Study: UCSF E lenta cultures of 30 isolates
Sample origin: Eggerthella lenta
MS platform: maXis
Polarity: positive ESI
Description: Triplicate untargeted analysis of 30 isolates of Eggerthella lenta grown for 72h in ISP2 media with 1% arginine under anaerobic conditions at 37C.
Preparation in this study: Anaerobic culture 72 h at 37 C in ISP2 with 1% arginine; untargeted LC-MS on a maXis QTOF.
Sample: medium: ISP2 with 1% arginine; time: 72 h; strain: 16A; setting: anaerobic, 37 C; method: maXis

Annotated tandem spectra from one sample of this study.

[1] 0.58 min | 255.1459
84.0817:7 C5H10N+;86.0963:17 C5H12N+;92.0600:3;97.0751:6;98.0612:15 C5H8NO+;100.1118:5 C6H14N+;110.0711:8 C5H8N3+;112.0862:8 C5H10N3+;113.0706:7 C5H9N2O+;124.1106:5;125.0709:32 C6H9N2O+;127.0864:6 C6H11N2O+;129.1012:6;136.0732:8;138.1267:3;149.0708:4;152.1066:3;165.1402:7;167.0791:4;167.1176:23 C9H15N2O+ loss of C2H4N2O2;168.1221:6;169.1354:19;178.1008:4;195.1125:90 C10H15N2O2+ loss of CH4N2O;196.1164:10;197.1286:35 C10H17N2O2+ loss of CH2N2O;238.1190:100 C11H16N3O3+ loss of NH3;239.1228:22
Which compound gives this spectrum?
Ion formula probably C11H19N4O3+. (p = 0.58)

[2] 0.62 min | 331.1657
86.0962:4 C5H12N+;103.0553:4 C8H7+;120.0810:100 C8H10N+;121.0847:7;149.0620:3;166.0867:80 C9H12NO2+;167.0895:11
Identity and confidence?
Composition C18H23N2O4+; not identified further. Class: Carboxylic acids and derivatives. (p = 1.00)

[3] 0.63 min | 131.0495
91.0539:4;103.0542:100 C8H7+ loss of CO;104.0578:12;131.0489:18 C9H7O+ precursor
Best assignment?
Composition C9H7O+; not identified further. (p = 1.00).
Ranked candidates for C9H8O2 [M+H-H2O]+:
  Cinnamic acid, O=C(O)C=Cc1ccccc1 (0.30)
  other (0.70)

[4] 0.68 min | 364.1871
84.0816:4;86.0967:4;107.0492:3;110.0715:7 C5H8N3+;120.0811:100 C8H10N+;121.0843:5;129.1007:4;136.0779:3;153.1021:5 C8H13N2O+;166.0870:92 C9H12NO2+;167.0908:9;181.0958:5;199.1083:22 C9H15N2O3+
What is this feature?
C18H26N3O5+; most likely C18H25N3O5 as [M+H]+. No structure assigned. (p = 0.95)

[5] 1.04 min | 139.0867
80.0492:1;93.0442:1;94.0669:1;96.0673:1;108.0693:3;109.0755:11 C6H9N2+ loss of CH2O;112.0760:1;120.0438:1;121.0763:28 C7H9N2+ loss of H2O;122.0791:3;139.0871:100 C7H11N2O+ precursor
Which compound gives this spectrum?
C7H11N2O+; most likely C7H10N2O as [M+H]+. No structure assigned. (p = 0.92).
Ranked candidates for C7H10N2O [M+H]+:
  2-(3-methylpyrazin-2-yl)ethanol, Cc1nccnc1CCO (0.30)
  2-(6-methylpyrazin-2-yl)ethanol, Cc1cncc(CCO)n1 (0.21)
  2-(5-methylpyrazin-2-yl)ethanol, Cc1cnc(CCO)cn1 (0.05)
  3-(2-methyl-1H-imidazol-5-yl)prop-2-en-1-ol, Cc1ncc(C=CCO)[nH]1 (0.03)
  other (0.41)

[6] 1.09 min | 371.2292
84.0441:3 C4H6NO+;84.0805:37 C5H10N+;85.0822:4;86.0973:28 C5H12N+;110.0707:10 C5H8N3+;112.0852:4;129.0645:10;129.1021:15 C6H13N2O+;130.0678:4;130.0847:14;130.1033:3;136.0760:4 C8H10NO+;147.1145:21;154.0966:2;156.0765:5 C6H10N3O2+;171.1481:3;173.0962:5 C12H13O+;175.1194:4 C6H15N4O2+;178.1391:2;197.1265:9;265.0795:3;280.1452:3;333.1967:3;336.1572:3;354.2177:2;355.2014:4;369.1778:2;371.2297:100 C17H31N4O5+ precursor
Best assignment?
Composition C17H31N4O5+; not identified further. Class: Polypeptides. (p = 1.00).
Ranked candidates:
  Pyroglutamylisoleucyllysine, CCC(C)C(NC(=O)C1CCC(=O)N1)C(=O)NC(CCCCN)C(=O)O as [M+H]+ (0.20)
  PyroGlu-Leu-Lys, CC(C)CC(NC(=O)C1CCC(=O)N1)C(=O)NC(CCCCN)C(=O)O as [M+H]+ (0.07)
  glutamylisoleucyllysine, CCC(C)C(NC(=O)C(N)CCC(=O)O)C(=O)NC(CCCCN)C(=O)O as [M+H-H2O]+ (0.04)
  glutamylleucyllysine, CC(C)CC(NC(=O)C(N)CCC(=O)O)C(=O)NC(CCCCN)C(=O)O as [M+H-H2O]+ (0.04)
  other (0.65)

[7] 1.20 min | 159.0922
106.9923:1;115.0540:7 C9H7+ loss of CH4N2;116.0548:1;117.0569:6 C8H7N+•;118.0626:1;130.0650:8 C9H8N+ loss of CH3N;131.0713:2;132.0807:26 C9H10N+ loss of HCN;133.0822:2;141.0945:1;142.0654:7 C10H8N+ loss of NH3;157.0748:1;159.0924:100 C10H11N2+ precursor
What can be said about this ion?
C10H11N2+; most likely C10H10N2 as [M+H]+. No structure assigned. (p = 0.92).
Ranked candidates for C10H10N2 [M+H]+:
  1,2,3,4-tetrahydropyrrolo[2,3-b]indole, c1ccc2c3c([nH]c2c1)NCC3 (0.39)
  3-(aziridin-2-yl)-1H-indole, c1ccc2c(C3CN3)c[nH]c2c1 (0.10)
  2-(1H-indol-3-yl)ethanimine, N=CCc1c[nH]c2ccccc12 (0.06)
  other (0.45)

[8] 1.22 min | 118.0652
89.0387:1 C7H5+ loss of CH3N;91.0537:4 C7H7+ loss of HCN;115.0558:1;118.0651:100 C8H8N+ precursor
Identity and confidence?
Composition C8H8N+; not identified further. (p = 1.00)

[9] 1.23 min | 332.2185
84.0807:17 C5H10N+;86.0967:100 C5H12N+;87.0975:6;110.0702:6;112.0851:11;118.0659:5 C8H8N+;129.1033:11 C6H13N2O+;130.0649:9 C9H8N+;143.0707:6 C7H11O3+;144.0809:5 C10H10N+;146.0590:13;159.0926:5 C10H11N2+;185.1656:84 C10H21N2O+;186.1672:14;188.0698:31;199.1812:23 C11H23N2O+;200.1843:5;205.0963:5;213.1601:32 C11H21N2O2+;215.1388:5 C10H19N2O3+;219.1344:19 C9H19N2O4+;227.1746:10 C12H23N2O2+;228.1746:5;233.1489:6 C10H21N2O4+ loss of C5H9NO;254.1301:4;288.2053:4;314.2121:8;330.2267:6
Annotation?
C15H30N3O5+; most likely C15H29N3O5 as [M+H]+. No structure assigned. Class: Polypeptides. (p = 0.95).
Ranked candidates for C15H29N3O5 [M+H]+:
  Ile-Val-Thr, CCC(C)C(N)C(=O)NC(C(=O)NC(C(=O)O)C(C)O)C(C)C (0.26)
  Leu-Val-Thr, CC(C)CC(N)C(=O)NC(C(=O)NC(C(=O)O)C(C)O)C(C)C (0.21)
  other (0.53)

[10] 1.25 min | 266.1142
80.0502:2 C5H6N+;81.0326:2;84.0812:7 C5H10N+;86.0972:7 C5H12N+;95.0605:5 C5H7N2+;98.0606:3 C5H8NO+;106.0283:4 C6H4NO+;110.0704:4;120.0813:2 C8H10N+;129.1022:4 C6H13N2O+;133.0400:2 C7H5N2O+;146.0590:2;164.0846:3;164.1189:2 C9H14N3+;177.0880:5 C6H13N2O4+ loss of C6H3N;188.0734:8;190.0985:10 C10H12N3O+ loss of C2H4O3;192.1153:3;202.0984:35 C11H12N3O+ loss of CH2O2 + H2O;203.1007:6;205.0991:2;220.1093:21 C11H14N3O2+ loss of CH2O2;236.1028:11 C11H14N3O3+ loss of CH2O;237.1075:2;248.1039:46 C12H14N3O3+ loss of H2O;249.1053:6;252.1360:3;266.1146:100 C12H16N3O4+ precursor
Identity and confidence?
C12H16N3O4+; most likely C12H15N3O4 as [M+H]+. No structure assigned. (p = 0.88)

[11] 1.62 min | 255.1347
81.0671:13;84.0815:100 C5H10N+;86.0974:16 C5H12N+;87.0548:28 C3H7N2O+;110.0723:23;115.0803:21;120.0775:32;121.0864:19 C5H13O3+;127.0931:15;129.1012:18;130.0860:33 C6H12NO2+;134.0965:49 C9H12N+;136.0777:31;137.0597:21 C8H9O2+;139.0364:13;146.0725:14 C10H10O+•;148.1147:13;173.1030:21;175.1178:13;192.1015:15 C11H14NO2+ loss of CH5NO2;195.1217:16;208.0358:15;209.1292:14 C11H17N2O2+ loss of CH2O2;210.1263:18;226.0943:14 C10H14N2O4+•;234.1223:13;237.1207:13;255.1318:36 C12H19N2O4+ precursor
Identity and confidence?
Ion formula probably C12H19N2O4+. (p = 0.77)

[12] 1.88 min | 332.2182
84.0803:25 C5H10N+;86.0967:100 C5H12N+;102.0546:10 C4H8NO2+;106.0524:7;110.0687:6;116.0706:16 C5H10NO2+;129.1021:24 C6H13N2O+;133.0930:7;136.0749:9;156.0779:11 C6H10N3O2+;187.1482:10 C14H19+;188.0751:8;199.1801:73 C11H23N2O+;200.1839:7;201.1230:9 C9H17N2O3+;203.1034:11 C8H15N2O4+;208.0324:6;211.1505:7;215.1371:8;219.1363:28 C12H17N3O+•;223.0653:11;227.1741:28;242.0992:7;246.1398:8;260.1928:7;268.1590:9;312.1773:7;330.2104:13
What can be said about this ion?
C15H30N3O5+; most likely C15H29N3O5 as [M+H]+. No structure assigned. (p = 0.94)

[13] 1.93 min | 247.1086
84.0487:9;84.0819:32 C5H10N+;86.0968:6;117.0541:7 C5H9O3+;120.0810:16 C8H10N+;128.0621:12 C10H8+•;129.0714:18;129.1031:11;130.0651:8 C9H8N+;131.0721:7;132.0841:11;144.0780:11;145.0761:7 C9H9N2+;146.0595:15 C9H8NO+;155.0696:7 C8H11O3+ loss of C5H4N2;156.0810:100 C11H10N+ loss of C2H5NO3;157.0875:8;160.0745:8;163.1224:8 C10H15N2+ loss of C3O3;174.0004:5;174.0928:13 C11H12NO+ loss of C2H3NO2;175.0953:5;188.0693:17;208.1444:6;230.0830:30 C13H12NO3+ loss of NH3;231.0884:6;235.1375:7;247.1107:31 C13H15N2O3+ precursor
Identity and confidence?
C13H15N2O3+; most likely C13H14N2O3 as [M+H]+. No structure assigned. (p = 0.92).
Ranked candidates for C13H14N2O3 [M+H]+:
  O=C(O)C1Cc2c([nH]c3ccccc23)C(CO)N1 (0.50)
  O=C(O)C1Cc2c([nH]c3ccccc23)CN1CO (0.04)
  N-Acetyltryptophan, CC(=O)NC(Cc1c[nH]c2ccccc12)C(=O)O (0.03)
  other (0.43)

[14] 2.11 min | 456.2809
84.0803:5 C5H10N+;86.0962:11 C5H12N+;110.0707:3;129.1021:4 C6H13N2O+;130.0508:4;147.0763:9 C5H11N2O3+;185.1666:4;244.1304:100 C10H18N3O4+;245.1339:11
Annotation?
Composition C21H38N5O6+; not identified further. (p = 0.99)

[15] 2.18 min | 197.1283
75.0245:7;83.0593:19;84.0801:76 C5H10N+;85.0401:7 C3H5N2O+;85.0804:10;86.0982:11;101.1013:9;106.0624:5;115.0921:8;120.0813:100 C8H10N+ loss of C2H7NO2;121.1026:8;123.0915:13 C7H11N2+ loss of C3H6O2;129.1020:44 C6H13N2O+ loss of C4H4O;130.1074:6;132.0803:5 C9H10N+ loss of CH7NO2;133.0717:10;137.0747:6;143.0614:6;163.0901:6;164.0872:6;166.0866:18 C9H12NO2+ loss of CH5N;167.0884:6;169.1345:10 C9H17N2O+ loss of CO;176.1103:7;180.0473:7;189.0885:6;194.1154:7;197.1301:94 C10H17N2O2+ precursor
What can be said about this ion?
Composition C10H17N2O2+; not identified further. (p = 0.92).
Ranked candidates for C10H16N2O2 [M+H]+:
  N-(2-oxoazepan-3-yl)but-2-enamide, CC=CC(=O)NC1CCCCNC1=O (0.15)
  other (0.85)

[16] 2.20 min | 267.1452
84.0454:7 C4H6NO+;84.0807:40 C5H10N+;86.0962:60 C5H12N+;94.0658:8 C6H8N+;98.0593:7 C5H8NO+;102.0552:6 C4H8NO2+;103.0536:5 C8H7+;110.0705:27 C5H8N3+;112.0854:12;114.1021:9 C5H12N3+;119.0522:5;120.0809:46 C8H10N+;121.0850:5;129.1019:31 C6H13N2O+;130.0869:9 C6H12NO2+;134.0963:6 C9H12N+;136.0769:13 C8H10NO+;136.1119:17 C9H14N+;156.0778:12 C6H10N3O2+;178.1367:10;179.1184:9 C10H15N2O+ loss of C2H4N2O2;180.1032:6 C10H14NO2+ loss of C2H5N3O;195.1619:24 C10H19N4+ loss of C2O3;215.1346:7;222.1218:7;239.1494:9 C11H19N4O2+ loss of CO;250.1193:14 C12H16N3O3+ loss of NH3;267.1461:100 C12H19N4O3+ precursor
Which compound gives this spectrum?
Ion formula probably C12H19N4O3+. (p = 0.76)

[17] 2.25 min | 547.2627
84.0439:3 C4H6NO+;84.0804:8 C5H10N+;86.0963:5 C5H12N+;95.0615:3 C5H7N2+;110.0714:7 C5H8N3+;112.0873:6 C5H10N3+;113.0706:5 C5H9N2O+;115.0870:7 C5H11N2O+;120.0806:39 C8H10N+;129.1015:8;133.0604:4 C4H9N2O3+;166.0865:3 C9H12NO2+;181.0960:4;209.0919:6 C10H13N2O3+;226.1199:3 C10H16N3O3+;240.1451:7;251.1186:4 C16H15N2O+;259.1568:3 C14H19N4O+;268.1418:8 C11H18N5O3+;286.1497:3;415.2049:3 C15H27N8O6+;433.2221:4 C20H29N6O5+;530.2350:11 C24H32N7O7+ loss of NH3;531.2435:4 C24H33N7O7+•;544.2965:3;545.2553:3;545.3132:5;547.2620:100 C24H35N8O7+ precursor
Best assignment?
C24H35N8O7+; most likely C24H34N8O7 as [M+H]+. No structure assigned. Class: Polypeptides. (p = 0.94).
Ranked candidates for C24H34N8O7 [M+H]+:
  N=C(N)NCCCC(NC(=O)C1CCC(=O)N1)C(=O)NC(Cc1ccccc1)C(=O)NC(CC(N)=O)C(=O)O (in silico) (0.21)
  other (0.79)

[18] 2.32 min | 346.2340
84.0808:12 C5H10N+;86.0964:100 C5H12N+;87.0992:5;110.0713:9 C5H8N3+;112.0868:4;116.0704:4;120.0803:8 C8H10N+;129.1029:15 C6H13N2O+;136.0759:7 C8H10NO+;156.0782:4;199.1812:52 C11H23N2O+;200.1858:7;215.1392:3;227.1761:21 C12H23N2O2+;233.1517:6;328.2247:4 C16H30N3O4+ loss of H2O
Identity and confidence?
C16H32N3O5+; most likely C16H31N3O5 as [M+H]+. No structure assigned. Class: Polypeptides. (p = 0.96)

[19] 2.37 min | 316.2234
84.0442:8 C4H6NO+;84.0808:31 C5H10N+;86.0961:100 C5H12N+;87.0545:4;87.0995:8;110.0715:23 C5H8N3+;112.0859:5;115.0869:4 C5H11N2O+;116.0704:12 C5H10NO2+;120.0809:34 C8H10N+;129.1018:23 C6H13N2O+;130.0641:7;130.0885:4;136.0748:8;156.0766:7 C6H10N3O2+;159.1155:4;166.0870:9 C9H12NO2+;175.1184:7;187.1086:7 C8H15N2O3+;197.1029:4;199.1813:36 C11H23N2O+;200.1835:5;201.1249:4 C9H17N2O3+;203.1386:6 C9H19N2O3+;227.1738:14;229.1533:5;263.1464:4;314.1855:4
Which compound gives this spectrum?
C15H30N3O4+; most likely C15H29N3O4 as [M+H]+. No structure assigned. (p = 0.94).
Ranked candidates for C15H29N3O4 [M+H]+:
  Leu-Leu-Ala, CC(C)CC(N)C(=O)NC(CC(C)C)C(=O)NC(C)C(=O)O (0.06)
  Leu-Ala-Leu, CC(C)CC(N)C(=O)NC(C)C(=O)NC(CC(C)C)C(=O)O (0.05)
  Leu-Ile-Ala, CCC(C)C(NC(=O)C(N)CC(C)C)C(=O)NC(C)C(=O)O (0.04)
  other (0.85)

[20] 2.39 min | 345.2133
84.0434:8;84.0803:18 C5H10N+;86.0960:100 C5H12N+;87.0993:6;110.0706:14 C5H8N3+;112.0867:7 C5H10N3+;115.0873:4 C5H11N2O+;116.0708:5 C5H10NO2+;120.0817:12 C8H10N+;127.0871:6 C6H11N2O+;129.1029:17 C6H13N2O+;141.1022:5 C7H13N2O+;143.1162:4;152.0713:10 C8H10NO2+;159.0834:5;183.1129:4 C9H15N2O2+;186.1236:10 C8H16N3O2+;198.0758:5 C9H12NO4+;199.1816:7 C11H23N2O+;200.1395:5 C9H18N3O2+;201.1245:6 C9H17N2O3+;211.1085:5 C10H15N2O3+;214.1212:5;215.1016:5;228.1343:17 C10H18N3O3+;232.1294:16 C9H18N3O4+;244.1686:4;345.2093:6
What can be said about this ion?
C15H29N4O5+; most likely C15H28N4O5 as [M+H]+. No structure assigned. (p = 0.98)

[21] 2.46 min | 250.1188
84.0809:4 C5H10N+;86.0958:13 C5H12N+;95.0603:2 C5H7N2+;120.0810:4 C8H10N+;129.1019:3 C6H13N2O+;176.1191:2 C10H14N3+ loss of C2H2O3;204.1135:52 C11H14N3O+ loss of CH2O2;205.1170:7;250.1191:100 C12H16N3O3+ precursor
What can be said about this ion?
Ion formula probably C12H16N3O3+. (p = 0.85)

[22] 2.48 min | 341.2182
84.0441:6 C4H6NO+;84.0806:26 C5H10N+;86.0965:100 C5H12N+;87.0555:4 C3H7N2O+;87.0997:4;110.0716:15 C5H8N3+;112.0781:6;116.0708:54 C5H10NO2+;120.0806:39 C8H10N+;129.1023:45 C6H13N2O+;130.0647:5 C9H8N+;130.1056:4;133.0610:5 C4H9N2O3+;136.0760:14 C8H10NO+;156.0789:5;170.0609:4;173.1267:5;175.0882:4;175.1195:4 C6H15N4O2+;183.1507:11 C10H19N2O+;199.1810:39 C11H23N2O+;200.1854:4;211.1418:5 C6H19N4O4+;227.1762:26 C12H23N2O2+;229.1554:6 C11H21N2O3+;230.1143:20 C9H16N3O4+;270.1834:4;341.2157:11
Identity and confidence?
Composition C16H29N4O4+; not identified further. This ion alone may not settle the call. (p = 0.91)
